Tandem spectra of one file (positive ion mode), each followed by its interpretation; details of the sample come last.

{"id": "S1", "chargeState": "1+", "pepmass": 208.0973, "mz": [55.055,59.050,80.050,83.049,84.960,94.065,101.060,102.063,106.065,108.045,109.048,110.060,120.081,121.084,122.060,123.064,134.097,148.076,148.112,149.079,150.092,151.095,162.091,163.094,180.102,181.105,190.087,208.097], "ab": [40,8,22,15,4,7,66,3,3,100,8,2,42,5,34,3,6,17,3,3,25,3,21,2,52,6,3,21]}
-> Fragments: 180.102 C10H14NO2+, 122.060 C7H8NO+, 120.081 C8H10N+, 108.045 C6H6NO+, 101.060 C5H9O2+, 55.055 C4H7+. The ion is C11H14NO3+. RT 2.6 min.

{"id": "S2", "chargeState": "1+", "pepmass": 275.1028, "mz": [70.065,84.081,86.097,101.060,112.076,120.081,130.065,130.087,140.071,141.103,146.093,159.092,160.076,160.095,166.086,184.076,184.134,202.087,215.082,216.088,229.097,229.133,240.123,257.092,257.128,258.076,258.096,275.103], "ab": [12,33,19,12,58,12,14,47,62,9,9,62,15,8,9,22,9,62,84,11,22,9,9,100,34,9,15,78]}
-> Peaks explained: 257.092 C14H13N2O3+, 215.082 C12H11N2O2+, 202.087 C12H12NO2+, 140.071 C7H10NO2+. Ion C14H15N2O4+, likely [M+H]+ of C14H14N2O4; structure open. RT 2.5 min.
Structure candidates for C14H14N2O4 [M+H]+, most likely first: O=C(O)CC1NC(C(=O)O)Cc2c1[nH]c1ccccc21 (in silico) 10%; CC1(C(=O)O)NC(C(=O)O)Cc2c1[nH]c1ccccc21 8%; something else 82%

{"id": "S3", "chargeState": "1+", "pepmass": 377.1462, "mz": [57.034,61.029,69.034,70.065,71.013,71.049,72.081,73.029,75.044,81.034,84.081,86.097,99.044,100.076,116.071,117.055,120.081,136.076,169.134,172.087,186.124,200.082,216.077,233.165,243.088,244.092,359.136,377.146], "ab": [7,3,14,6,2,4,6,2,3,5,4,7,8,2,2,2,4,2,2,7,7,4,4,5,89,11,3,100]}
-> Fragment formulas: 243.088 C12H11N4O2+, 99.044 C5H7O2+, 69.034 C4H5O+. Level 3: C17H20N4O6 | [M+H]+ | Riboflavin or isomer | Cc1cc2nc3c(=O)[nH]c(=O)nc-3n(CC(O)C(O)C(O)CO)c2cc1C. RT 2.5 min.

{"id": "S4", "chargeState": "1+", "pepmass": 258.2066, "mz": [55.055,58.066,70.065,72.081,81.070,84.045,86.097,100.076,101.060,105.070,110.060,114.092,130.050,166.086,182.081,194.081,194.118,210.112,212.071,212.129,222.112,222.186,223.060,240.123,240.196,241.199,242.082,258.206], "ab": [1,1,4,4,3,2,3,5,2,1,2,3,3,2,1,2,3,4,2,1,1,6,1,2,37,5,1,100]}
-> Assigned ions: 240.196 C14H26NO2+, 222.186 C14H24NO+, 100.076 C5H10NO+, 86.097 C5H12N+, 72.081 C4H10N+, 70.065 C4H8N+. Ion formula probably C14H28NO3+. RT 2.5 min.

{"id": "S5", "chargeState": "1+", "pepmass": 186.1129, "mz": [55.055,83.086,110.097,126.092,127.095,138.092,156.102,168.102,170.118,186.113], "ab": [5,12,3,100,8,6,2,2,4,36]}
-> Main product ions: 138.092 C8H12NO+, 126.092 C7H12NO+, 83.086 C6H11+, 55.055 C4H7+. The ion is C9H16NO3+. RT 2.6 min.

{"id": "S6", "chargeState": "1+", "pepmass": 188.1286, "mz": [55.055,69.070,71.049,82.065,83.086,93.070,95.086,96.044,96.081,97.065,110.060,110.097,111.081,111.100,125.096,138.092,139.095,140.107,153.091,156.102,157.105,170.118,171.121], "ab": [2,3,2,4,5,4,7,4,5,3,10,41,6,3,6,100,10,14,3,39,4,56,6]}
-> Fragment formulas: 170.118 C9H16NO2+, 138.092 C8H12NO+. Ion C9H18NO3+, likely [M+H]+ of C9H17NO3; structure open. RT 2.5 min.

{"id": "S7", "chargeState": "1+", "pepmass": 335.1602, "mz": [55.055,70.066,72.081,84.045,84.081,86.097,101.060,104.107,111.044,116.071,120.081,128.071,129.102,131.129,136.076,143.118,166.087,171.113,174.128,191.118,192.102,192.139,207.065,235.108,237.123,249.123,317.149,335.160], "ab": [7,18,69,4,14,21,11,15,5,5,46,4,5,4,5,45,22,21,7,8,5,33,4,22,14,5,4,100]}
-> Fragment formulas: 120.081 C8H10N+, 72.081 C4H10N+. Ion C17H23N2O5+, likely [M+H]+ of C17H22N2O5; structure open. Likely class: Carboxylic acids and derivatives. RT 2.4 min.

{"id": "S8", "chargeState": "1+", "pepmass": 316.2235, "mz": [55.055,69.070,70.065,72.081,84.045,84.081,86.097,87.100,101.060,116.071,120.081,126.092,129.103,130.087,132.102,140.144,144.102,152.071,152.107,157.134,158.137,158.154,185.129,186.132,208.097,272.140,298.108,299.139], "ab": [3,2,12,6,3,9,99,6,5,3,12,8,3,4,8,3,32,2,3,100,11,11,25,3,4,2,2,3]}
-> Fragment formulas: 157.134 C8H17N2O+, 86.097 C5H12N+. Ion C15H30N3O4+, likely [M+H]+ of C15H29N3O4; structure open. RT 2.5 min.
Structure candidates for C15H29N3O4 [M+H]+, most likely first: Ala-Ile-Ile, CCC(C)C(NC(=O)C(NC(=O)C(C)N)C(C)CC)C(=O)O 8%; Ala-Ile-Leu, CCC(C)C(NC(=O)C(C)N)C(=O)NC(CC(C)C)C(=O)O 6%; Ala-Leu-Ile, CCC(C)C(NC(=O)C(CC(C)C)NC(=O)C(C)N)C(=O)O 5%; Ala-Leu-Leu, CC(C)CC(NC(=O)C(CC(C)C)NC(=O)C(C)N)C(=O)O 3%; something else 78%

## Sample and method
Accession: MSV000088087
